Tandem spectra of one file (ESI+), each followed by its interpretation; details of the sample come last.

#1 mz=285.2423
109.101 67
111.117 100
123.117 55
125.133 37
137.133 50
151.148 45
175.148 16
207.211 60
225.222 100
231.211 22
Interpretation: Composition C17H33O3+; not identified further. (p = 0.99). Retention 394 s.
Peak assignments: 109.101 C8H13+ loss of C9H20O3; 111.117 C8H15+ loss of C9H18O3; 123.117 C9H15+ loss of C8H18O3; 125.133 C9H17+ loss of C8H16O3; 137.133 C10H17+ loss of C7H16O3; 151.148 C11H19+ loss of C6H14O3; 207.211 C15H27+ loss of C2H6O3; 225.222 C15H29O+ loss of C2H4O2; 231.211 C17H27+ loss of 3 H2O

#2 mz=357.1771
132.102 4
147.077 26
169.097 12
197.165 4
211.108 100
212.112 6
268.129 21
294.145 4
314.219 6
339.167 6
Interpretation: Ion C15H25N4O6+, likely [M+H]+ of C15H24N4O6; structure open. (p = 0.89). Retention 112 s.
Peak assignments: 132.102 C6H14NO2+; 147.077 C5H11N2O3+; 169.097 C8H13N2O2+ loss of C7H12N2O4; 197.165 C11H21N2O+ loss of C4H4N2O5; 211.108 C10H15N2O3+ loss of C5H10N2O3; 268.129 C12H18N3O4+ loss of C3H7NO2; 294.145 C14H20N3O4+ loss of CH5NO2; 339.167 C15H23N4O5+ loss of H2O

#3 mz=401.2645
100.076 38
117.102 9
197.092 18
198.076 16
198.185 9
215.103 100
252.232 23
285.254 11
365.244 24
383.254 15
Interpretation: Ion C20H37N2O6+, likely [M+H]+ of C20H36N2O6; structure open. (p = 0.94). Retention 353 s.
Peak assignments: 100.076 C5H10NO+; 117.102 C5H13N2O+; 197.092 C9H13N2O3+; 198.076 C9H12NO4+; 198.185 C12H24NO+; 215.103 C9H15N2O4+ loss of C11H22O2; 252.232 C16H30NO+ loss of C4H7NO5; 285.254 C16H33N2O2+ loss of C4H4O4; 365.244 C20H33N2O4+ loss of 2 H2O; 383.254 C20H35N2O5+ loss of H2O

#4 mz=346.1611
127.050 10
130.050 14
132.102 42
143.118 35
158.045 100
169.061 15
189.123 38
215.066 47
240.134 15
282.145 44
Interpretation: Ion C14H24N3O7+, likely [M+H]+ of C14H23N3O7; structure open. (p = 1.00). Retention 115 s.
Peak assignments: 127.050 C5H7N2O2+; 130.050 C5H8NO3+; 132.102 C6H14NO2+; 143.118 C7H15N2O+; 158.045 C6H8NO4+ loss of C8H16N2O3; 169.061 C7H9N2O3+ loss of C7H15NO4; 189.123 C8H17N2O3+ loss of C6H7NO4; 215.066 C8H11N2O5+ loss of C6H13NO2; 240.134 C11H18N3O3+ loss of C3H6O4; 282.145 C13H20N3O4+ loss of CH2O2 + H2O

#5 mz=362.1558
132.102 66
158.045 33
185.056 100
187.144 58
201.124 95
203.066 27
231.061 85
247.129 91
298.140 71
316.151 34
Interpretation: Ion C14H24N3O8+, likely [M+H]+ of C14H23N3O8; structure open. (p = 0.99). Retention 62 s.
Structure candidates for C14H23N3O8 [M+H]+, most likely first: Asp-Asp-Ile, CCC(C)C(NC(=O)C(CC(=O)O)NC(=O)C(N)CC(=O)O)C(=O)O 0.12; Asp-Asp-Leu, CC(C)CC(NC(=O)C(CC(=O)O)NC(=O)C(N)CC(=O)O)C(=O)O 0.07; none of these 0.81
Peak assignments: 132.102 C6H14NO2+; 158.045 C6H8NO4+; 185.056 C7H9N2O4+ loss of C7H15NO4; 187.144 C9H19N2O2+ loss of C5H5NO6; 201.124 C9H17N2O3+ loss of C5H7NO5; 203.066 C7H11N2O5+ loss of C7H13NO3; 231.061 C8H11N2O6+ loss of C6H13NO2; 247.129 C10H19N2O5+ loss of C4H5NO3; 298.140 C13H20N3O5+ loss of CH2O2 + H2O; 316.151 C13H22N3O6+ loss of CH2O2

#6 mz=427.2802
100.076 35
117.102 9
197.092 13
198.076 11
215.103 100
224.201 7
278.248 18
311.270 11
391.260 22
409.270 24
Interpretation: Ion formula probably C22H39N2O6+. (p = 0.82). Retention 382 s.
Peak assignments: 100.076 C5H10NO+; 117.102 C5H13N2O+; 197.092 C9H13N2O3+; 198.076 C9H12NO4+; 215.103 C9H15N2O4+; 224.201 C14H26NO+; 278.248 C18H32NO+ loss of C4H7NO5; 311.270 C18H35N2O2+ loss of C4H4O4; 391.260 C22H35N2O4+ loss of 2 H2O; 409.270 C22H37N2O5+ loss of H2O

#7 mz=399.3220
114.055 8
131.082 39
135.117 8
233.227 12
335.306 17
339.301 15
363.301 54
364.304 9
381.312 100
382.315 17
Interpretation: Ion C22H43N2O4+, likely [M+H]+ of C22H42N2O4; structure open. Class: Carboxylic acids and derivatives. (p = 0.94). Retention 414 s.
Peak assignments: 114.055 C5H8NO2+; 131.082 C5H11N2O2+; 135.117 C10H15+; 233.227 C17H29+ loss of C5H14N2O4; 335.306 C21H39N2O+ loss of CH2O2 + H2O; 339.301 C20H39N2O2+ loss of C2H4O2; 363.301 C22H39N2O2+ loss of 2 H2O; 381.312 C22H41N2O3+ loss of H2O

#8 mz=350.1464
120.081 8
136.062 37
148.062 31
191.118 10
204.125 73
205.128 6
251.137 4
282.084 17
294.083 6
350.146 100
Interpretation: Ion C15H20N5O5+, likely [M+H]+ of C15H19N5O5; structure open. (p = 0.93). Retention 173 s.
Structure candidates for C15H19N5O5 [M+H]+, most likely first: CC(C)=CCNc1ncnc2c1ncn2C1OC(C(=O)O)C(O)C1O (in silico) 0.14; none of these 0.86
Peak assignments: 120.081 C8H10N+; 136.062 C5H6N5+; 148.062 C6H6N5+; 191.118 C11H15N2O+ loss of C4H5N3O4; 204.125 C10H14N5+ loss of C5H6O5; 282.084 C10H12N5O5+ loss of C5H8; 294.083 C11H12N5O5+ loss of C4H8; 350.146 C15H20N5O5+ precursor

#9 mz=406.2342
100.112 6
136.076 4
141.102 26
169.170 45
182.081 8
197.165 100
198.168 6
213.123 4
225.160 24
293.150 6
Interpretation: Ion C21H32N3O5+, likely [M+H]+ of C21H31N3O5; structure open. (p = 0.95). Retention 164 s.
Peak assignments: 100.112 C6H14N+; 136.076 C8H10NO+; 141.102 C7H13N2O+; 169.170 C10H21N2+; 182.081 C9H12NO3+; 197.165 C11H21N2O+; 225.160 C12H21N2O2+ loss of C9H11NO3; 293.150 C15H21N2O4+ loss of C6H11NO

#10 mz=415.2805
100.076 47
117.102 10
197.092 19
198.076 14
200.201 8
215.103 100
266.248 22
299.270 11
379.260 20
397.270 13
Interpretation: Ion C21H39N2O6+, likely [M+H]+ of C21H38N2O6; structure open. (p = 0.94). Retention 383 s.
Peak assignments: 100.076 C5H10NO+; 117.102 C5H13N2O+; 197.092 C9H13N2O3+; 198.076 C9H12NO4+; 200.201 C12H26NO+; 215.103 C9H15N2O4+; 266.248 C17H32NO+ loss of C4H7NO5; 299.270 C17H35N2O2+ loss of C4H4O4; 379.260 C21H35N2O4+ loss of 2 H2O; 397.270 C21H37N2O5+ loss of H2O

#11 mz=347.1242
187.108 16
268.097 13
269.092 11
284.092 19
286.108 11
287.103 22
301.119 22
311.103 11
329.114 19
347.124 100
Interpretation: Ion C17H19N2O6+, likely [M+H]+ of C17H18N2O6; structure open. (p = 0.76). Retention 138 s.
Peak assignments: 268.097 C16H14NO3+ loss of CH5NO3; 269.092 C15H13N2O3+ loss of C2H6O3; 284.092 C16H14NO4+ loss of CH5NO2; 286.108 C16H16NO4+ loss of CH3NO2; 287.103 C15H15N2O4+ loss of C2H4O2; 301.119 C16H17N2O4+ loss of CH2O2; 311.103 C17H15N2O4+ loss of 2 H2O; 329.114 C17H17N2O5+ loss of H2O; 347.124 C17H19N2O6+ precursor

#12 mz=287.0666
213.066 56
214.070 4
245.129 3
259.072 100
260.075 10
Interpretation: Ion C14H11N2O5+, likely [M+H]+ of C14H10N2O5; structure open. (p = 0.95). Retention 185 s.
Structure candidates for C14H10N2O5 [M+H]+, most likely first: O=C(O)c1cc2c([nH]c3ccccc32)c(C(O)C(=O)O)n1 (in silico) 0.10; O=C(O)Cc1nc(C(=O)O)cc2c1[nH]c1ccc(O)cc12 (in silico) 0.03; none of these 0.87
Peak assignments: 213.066 C12H9N2O2+ loss of C2H2O3; 259.072 C13H11N2O4+ loss of CO

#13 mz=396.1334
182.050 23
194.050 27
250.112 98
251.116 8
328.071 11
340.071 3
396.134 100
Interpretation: Ion C16H22N5O5S+, likely [M+H]+ of C16H21N5O5S; structure open. (p = 0.91). Retention 280 s.
Structure candidates for C16H21N5O5S [M+H]+, most likely first: CSc1nc(NCC=C(C)C)c2ncn(C3OC(C(=O)O)C(O)C3O)c2n1 (in silico) 0.21; none of these 0.79
Peak assignments: 182.050 C6H8N5S+; 194.050 C7H8N5S+; 250.112 C11H16N5S+ loss of C5H6O5; 328.071 C11H14N5O5S+ loss of C5H8; 396.134 C16H22N5O5S+ precursor

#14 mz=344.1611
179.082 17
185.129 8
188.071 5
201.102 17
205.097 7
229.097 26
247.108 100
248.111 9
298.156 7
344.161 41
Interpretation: Ion C18H22N3O4+, likely [M+H]+ of C18H21N3O4; structure open. (p = 0.95). Retention 144 s.
Peak assignments: 179.082 C9H11N2O2+ loss of C9H11NO2; 185.129 C9H17N2O2+ loss of C9H5NO2; 188.071 C11H10NO2+ loss of C7H12N2O2; 201.102 C12H13N2O+ loss of C6H9NO3; 205.097 C11H13N2O2+ loss of C7H9NO2; 229.097 C13H13N2O2+ loss of C5H9NO2; 247.108 C13H15N2O3+ loss of C5H7NO; 298.156 C17H20N3O2+ loss of CH2O2; 344.161 C18H22N3O4+ precursor

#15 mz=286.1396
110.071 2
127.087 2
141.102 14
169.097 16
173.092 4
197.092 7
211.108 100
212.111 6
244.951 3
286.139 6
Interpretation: Ion C12H20N3O5+, likely [M+H]+ of C12H19N3O5; structure open. (p = 0.76). Retention 61 s.
Peak assignments: 141.102 C7H13N2O+ loss of C5H7NO4; 169.097 C8H13N2O2+ loss of C4H7NO3; 173.092 C7H13N2O3+ loss of C5H7NO2; 197.092 C9H13N2O3+ loss of C3H7NO2; 211.108 C10H15N2O3+ loss of C2H5NO2; 286.139 C12H20N3O5+ precursor

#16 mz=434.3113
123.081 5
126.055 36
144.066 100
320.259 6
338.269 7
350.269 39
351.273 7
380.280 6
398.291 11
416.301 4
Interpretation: Ion C22H44NO7+, likely [M+H]+ of C22H43NO7; structure open. (p = 0.94). Retention 407 s.
Peak assignments: 123.081 C8H11O+; 126.055 C6H8NO2+; 144.066 C6H10NO3+; 320.259 C20H34NO2+ loss of C2H10O5; 338.269 C20H36NO3+ loss of C2H8O4; 350.269 C21H36NO3+ loss of CH8O4; 380.280 C22H38NO4+ loss of 3 H2O; 398.291 C22H40NO5+ loss of 2 H2O; 416.301 C22H42NO6+ loss of H2O

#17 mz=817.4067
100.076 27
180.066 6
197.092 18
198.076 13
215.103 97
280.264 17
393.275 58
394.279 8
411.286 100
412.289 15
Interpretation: No confident match or formula. Retention 376 s.

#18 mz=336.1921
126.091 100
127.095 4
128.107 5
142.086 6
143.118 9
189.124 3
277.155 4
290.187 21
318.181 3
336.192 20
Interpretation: Ion C17H26N3O4+, likely [M+H]+ of C17H25N3O4; structure open. (p = 0.99). Retention 131 s.
Structure candidates for C17H25N3O4 [M+H]+, most likely first: CC(=O)NCCCCC(N)C(=O)NC(Cc1ccccc1)C(=O)O (in silico) 0.17; none of these 0.83
Peak assignments: 126.091 C7H12NO+; 128.107 C7H14NO+; 142.086 C7H12NO2+ loss of C10H14N2O2; 143.118 C7H15N2O+ loss of C10H11NO3; 290.187 C16H24N3O2+ loss of CH2O2; 336.192 C17H26N3O4+ precursor

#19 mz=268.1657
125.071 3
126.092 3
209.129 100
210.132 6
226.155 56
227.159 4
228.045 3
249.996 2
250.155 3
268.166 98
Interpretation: Ion C13H22N3O3+, likely [M+H]+ of C13H21N3O3; structure open. (p = 0.94). Retention 68 s.
Structure candidates for C13H21N3O3 [M+H]+, most likely first: CC(=O)NCCCCC1NC(=O)C2CCCN2C1=O (in silico) 0.21; none of these 0.79
Peak assignments: 209.129 C11H17N2O2+ loss of C2H5NO; 226.155 C11H20N3O2+ loss of C2H2O; 268.166 C13H22N3O3+ precursor

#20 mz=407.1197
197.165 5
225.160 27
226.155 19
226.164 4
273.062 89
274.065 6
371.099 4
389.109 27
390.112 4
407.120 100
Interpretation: Ion C17H19N4O8+, likely [M+H]+ of C17H18N4O8; structure open. Class: Pteridines and derivatives. (p = 0.99). Retention 90 s.
Peak assignments: 273.062 C12H9N4O4+ loss of C5H10O4; 371.099 C17H15N4O6+ loss of 2 H2O; 389.109 C17H17N4O7+ loss of H2O; 407.120 C17H19N4O8+ precursor

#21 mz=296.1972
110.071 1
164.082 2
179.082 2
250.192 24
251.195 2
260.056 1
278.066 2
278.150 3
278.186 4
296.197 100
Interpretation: Ion C15H26N3O3+, likely [M+H]+ of C15H25N3O3; structure open. (p = 0.92). Retention 84 s.
Peak assignments: 110.071 C5H8N3+ loss of C10H18O3; 164.082 C8H10N3O+ loss of C7H16O2; 179.082 C9H11N2O2+ loss of C6H15NO; 250.192 C14H24N3O+ loss of CH2O2; 278.186 C15H24N3O2+ loss of H2O; 296.197 C15H26N3O3+ precursor

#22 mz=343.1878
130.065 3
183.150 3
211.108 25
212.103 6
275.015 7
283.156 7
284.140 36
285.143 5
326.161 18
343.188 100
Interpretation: Ion C17H23N6O2+, likely [M+H]+ of C17H22N6O2; structure open. (p = 0.96). Retention 64 s.
Peak assignments: 130.065 C9H8N+; 183.150 C10H19N2O+ loss of C7H4N4O; 283.156 C16H19N4O+ loss of CH4N2O; 284.140 C16H18N3O2+ loss of CH5N3; 326.161 C17H20N5O2+ loss of NH3; 343.188 C17H23N6O2+ precursor

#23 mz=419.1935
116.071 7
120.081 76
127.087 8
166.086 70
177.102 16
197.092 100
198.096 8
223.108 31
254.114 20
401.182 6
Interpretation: Ion C20H27N4O6+, likely [M+H]+ of C20H26N4O6; structure open. (p = 0.96). Retention 177 s.
Peak assignments: 116.071 C5H10NO2+; 120.081 C8H10N+; 127.087 C6H11N2O+; 166.086 C9H12NO2+; 177.102 C10H13N2O+; 197.092 C9H13N2O3+; 223.108 C11H15N2O3+ loss of C9H12N2O3; 254.114 C11H16N3O4+ loss of C9H11NO2; 401.182 C20H25N4O5+ loss of H2O

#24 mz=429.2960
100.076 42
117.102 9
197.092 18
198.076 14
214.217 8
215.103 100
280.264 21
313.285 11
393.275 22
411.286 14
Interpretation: Ion C22H41N2O6+, likely [M+H]+ of C22H40N2O6; structure open. (p = 0.79). Retention 409 s.
Peak assignments: 100.076 C5H10NO+; 117.102 C5H13N2O+; 197.092 C9H13N2O3+; 198.076 C9H12NO4+; 214.217 C13H28NO+; 215.103 C9H15N2O4+; 280.264 C18H34NO+ loss of C4H7NO5; 313.285 C18H37N2O2+ loss of C4H4O4; 393.275 C22H37N2O4+ loss of 2 H2O; 411.286 C22H39N2O5+ loss of H2O

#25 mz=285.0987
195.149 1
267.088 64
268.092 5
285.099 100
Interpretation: Ion C14H13N4O3+, likely [M+H]+ of C14H12N4O3; structure open. (p = 0.86). Retention 204 s.
Peak assignments: 267.088 C14H11N4O2+ loss of H2O; 285.099 C14H13N4O3+ precursor

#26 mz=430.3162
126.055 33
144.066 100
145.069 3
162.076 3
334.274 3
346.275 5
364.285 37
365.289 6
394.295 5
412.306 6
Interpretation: Composition C23H44NO6+; not identified further. (p = 1.00). Retention 402 s.
Peak assignments: 126.055 C6H8NO2+; 144.066 C6H10NO3+; 346.275 C22H36NO2+ loss of CH8O4; 364.285 C22H38NO3+ loss of CH6O3; 394.295 C23H40NO4+ loss of 2 H2O; 412.306 C23H42NO5+ loss of H2O

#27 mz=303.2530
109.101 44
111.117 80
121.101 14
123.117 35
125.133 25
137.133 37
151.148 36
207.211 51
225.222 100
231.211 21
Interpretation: Ion C17H35O4+, likely [M+H]+ of C17H34O4; structure open. (p = 1.00). Retention 395 s.
Peak assignments: 109.101 C8H13+ loss of C9H22O4; 111.117 C8H15+ loss of C9H20O4; 121.101 C9H13+ loss of C8H22O4; 123.117 C9H15+ loss of C8H20O4; 125.133 C9H17+ loss of C8H18O4; 137.133 C10H17+ loss of C7H18O4; 151.148 C11H19+ loss of C6H16O4; 207.211 C15H27+ loss of C2H8O4; 225.222 C15H29O+ loss of C2H6O3; 231.211 C17H27+ loss of H8O4

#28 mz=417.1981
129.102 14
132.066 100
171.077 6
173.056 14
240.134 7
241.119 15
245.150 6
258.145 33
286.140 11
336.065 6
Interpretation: Ion C17H29N4O8+, likely [M+H]+ of C17H28N4O8; structure open. (p = 0.97). Retention 69 s.
Structure candidates for C17H28N4O8 [M+H]+, most likely first: CCC(C)C(NC(=O)C(CC(=O)O)NC(=O)CN)C(=O)N1CC(O)CC1C(=O)O (in silico) 0.15; none of these 0.85
Peak assignments: 129.102 C6H13N2O+; 132.066 C5H10NO3+; 171.077 C7H11N2O3+; 173.056 C6H9N2O4+; 240.134 C11H18N3O3+ loss of C6H11NO5; 241.119 C11H17N2O4+ loss of C6H12N2O4; 245.150 C11H21N2O4+ loss of C6H8N2O4; 258.145 C11H20N3O4+ loss of C6H9NO4; 286.140 C12H20N3O5+ loss of C5H9NO3

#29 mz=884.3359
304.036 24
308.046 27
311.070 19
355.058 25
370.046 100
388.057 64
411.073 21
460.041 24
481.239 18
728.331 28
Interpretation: No confident match or formula. Retention 409 s.

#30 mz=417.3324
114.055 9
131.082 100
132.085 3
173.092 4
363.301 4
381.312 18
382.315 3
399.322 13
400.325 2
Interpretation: Ion C22H45N2O5+, likely [M+H]+ of C22H44N2O5; structure open. (p = 0.98). Retention 387 s.
Peak assignments: 114.055 C5H8NO2+; 131.082 C5H11N2O2+; 173.092 C7H13N2O3+; 381.312 C22H41N2O3+ loss of 2 H2O; 399.322 C22H43N2O4+ loss of H2O

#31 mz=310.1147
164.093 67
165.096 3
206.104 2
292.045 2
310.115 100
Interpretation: Ion C12H16N5O5+, likely [M+H]+ of C12H15N5O5; structure open. (p = 0.82). Retention 78 s.
Structure candidates for C12H15N5O5 [M+H]+, most likely first: CN(C)c1ncnc2c1ncn2C1OC(C(=O)O)C(O)C1O 0.36; none of these 0.64
Peak assignments: 164.093 C7H10N5+ loss of C5H6O5; 310.115 C12H16N5O5+ precursor

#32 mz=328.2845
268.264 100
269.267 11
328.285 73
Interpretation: Composition C19H38NO3+; not identified further. (p = 0.99). Retention 371 s.
Peak assignments: 268.264 C17H34NO+ loss of C2H4O2; 328.285 C19H38NO3+ precursor

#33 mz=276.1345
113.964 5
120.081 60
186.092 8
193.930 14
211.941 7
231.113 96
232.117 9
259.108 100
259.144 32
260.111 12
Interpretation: Composition C14H18N3O3+; not identified further. (p = 1.00). Retention 77 s.
Structure candidates for C14H17N3O3 [M+H]+, most likely first: Cyclo(S-Phe-S-Gln), NC(=O)CCC1NC(=O)C(Cc2ccccc2)NC1=O 0.30; none of these 0.70
Peak assignments: 120.081 C8H10N+ loss of C6H8N2O3; 186.092 C12H12NO+ loss of C2H6N2O2; 231.113 C13H15N2O2+ loss of CH3NO; 259.108 C14H15N2O3+ loss of NH3

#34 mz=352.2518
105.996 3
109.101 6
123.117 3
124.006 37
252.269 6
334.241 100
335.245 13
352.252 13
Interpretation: Ion C17H38NO4S+, likely [M+H]+ of C17H37NO4S; structure open. Class: Organic sulfonic acids and derivatives. (p = 0.97). Retention 406 s.
Structure candidates for C17H37NO4S [M+H]+, most likely first: Capnine, CC(C)CCCCCCCCCCCC(O)C(N)CS(=O)(=O)O 0.30; CCCCCCCCCCCCCCC(O)C(N)CS(=O)(=O)O (in silico) 0.08; none of these 0.62
Peak assignments: 109.101 C8H13+; 124.006 C2H6NO3S+; 252.269 C17H34N+ loss of H4O4S; 334.241 C17H36NO3S+ loss of H2O; 352.252 C17H38NO4S+ precursor

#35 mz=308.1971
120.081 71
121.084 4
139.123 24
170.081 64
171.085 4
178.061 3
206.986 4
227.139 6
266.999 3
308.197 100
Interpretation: Composition C16H26N3O3+; not identified further. (p = 0.92). Retention 70 s.
Peak assignments: 120.081 C8H10N+ loss of C8H16N2O3; 139.123 C8H15N2+ loss of C8H11NO3; 170.081 C8H12NO3+ loss of C8H14N2; 227.139 C11H19N2O3+ loss of C5H7N; 308.197 C16H26N3O3+ precursor

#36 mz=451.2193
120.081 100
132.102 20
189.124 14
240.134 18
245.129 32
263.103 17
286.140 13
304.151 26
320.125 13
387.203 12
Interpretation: Ion C21H31N4O7+, likely [M+H]+ of C21H30N4O7; structure open. (p = 0.97). Retention 157 s.
Peak assignments: 120.081 C8H10N+; 132.102 C6H14NO2+; 189.124 C8H17N2O3+; 240.134 C11H18N3O3+; 245.129 C14H17N2O2+; 263.103 C13H15N2O4+ loss of C8H16N2O3; 286.140 C12H20N3O5+ loss of C9H11NO2; 304.151 C12H22N3O6+ loss of C9H9NO; 320.125 C15H18N3O5+ loss of C6H13NO2; 387.203 C20H27N4O4+ loss of CH2O2 + H2O

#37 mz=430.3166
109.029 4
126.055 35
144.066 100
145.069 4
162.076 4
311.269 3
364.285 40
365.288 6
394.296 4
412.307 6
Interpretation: Composition C23H44NO6+; not identified further. (p = 1.00). Retention 379 s.
Peak assignments: 126.055 C6H8NO2+; 144.066 C6H10NO3+; 364.285 C22H38NO3+ loss of CH6O3; 412.307 C23H42NO5+ loss of H2O

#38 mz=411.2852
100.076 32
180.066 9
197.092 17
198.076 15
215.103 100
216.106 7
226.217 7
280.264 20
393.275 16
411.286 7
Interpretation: Ion formula probably C22H39N2O5+. (p = 0.84). Retention 409 s.
Peak assignments: 100.076 C5H10NO+; 180.066 C9H10NO3+; 197.092 C9H13N2O3+; 198.076 C9H12NO4+; 215.103 C9H15N2O4+ loss of C13H24O; 226.217 C14H28NO+ loss of C8H11NO4; 280.264 C18H34NO+ loss of C4H5NO4; 393.275 C22H37N2O4+ loss of H2O; 411.286 C22H39N2O5+ precursor

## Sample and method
Sample origin: Chryseobacterium sp. YR485
Instrument: Q Exactive
Preparation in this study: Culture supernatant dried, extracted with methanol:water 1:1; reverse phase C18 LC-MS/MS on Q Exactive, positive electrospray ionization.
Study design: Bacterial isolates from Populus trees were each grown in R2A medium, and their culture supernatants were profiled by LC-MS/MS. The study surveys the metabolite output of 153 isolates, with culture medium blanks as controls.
Run details: medium: R2A; method: C18 reverse phase, positive mode, Q Exactive; extract: methanol-water (1:1); strain: Chryseobacterium sp. YR485; material: culture supernatant
Dataset: Populus trees 153 microbial isolates
Keywords: Populus tree, Plant-microbiome
